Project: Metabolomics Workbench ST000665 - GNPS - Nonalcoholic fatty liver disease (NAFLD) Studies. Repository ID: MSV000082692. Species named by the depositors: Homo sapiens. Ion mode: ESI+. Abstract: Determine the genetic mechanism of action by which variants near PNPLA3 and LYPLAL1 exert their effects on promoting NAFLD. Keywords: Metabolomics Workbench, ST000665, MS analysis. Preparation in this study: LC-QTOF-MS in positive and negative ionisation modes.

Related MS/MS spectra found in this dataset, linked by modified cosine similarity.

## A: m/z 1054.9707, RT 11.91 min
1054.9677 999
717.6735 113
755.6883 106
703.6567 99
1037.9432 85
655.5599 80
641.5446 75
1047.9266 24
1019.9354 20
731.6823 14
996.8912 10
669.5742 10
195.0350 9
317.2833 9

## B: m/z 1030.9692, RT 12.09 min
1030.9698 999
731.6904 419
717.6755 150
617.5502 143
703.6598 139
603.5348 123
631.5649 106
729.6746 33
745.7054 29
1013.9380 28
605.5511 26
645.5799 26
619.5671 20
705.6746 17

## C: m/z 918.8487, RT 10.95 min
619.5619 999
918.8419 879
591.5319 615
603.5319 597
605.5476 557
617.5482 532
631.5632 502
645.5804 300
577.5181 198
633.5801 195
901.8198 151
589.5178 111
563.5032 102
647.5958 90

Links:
B - C: 112.1205 (+C8H16)
A - B: 24.0015 (+C2)

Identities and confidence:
C: Lipid: TG 55:2 (C58H108O6, [M+NH4]+).
B: Likely formula C66H124O6 ([M+NH4]+, ion C66H128NO6+). Class: Glycerolipids.
A: Likely formula C68H124O6 ([M+NH4]+, ion C68H128NO6+).
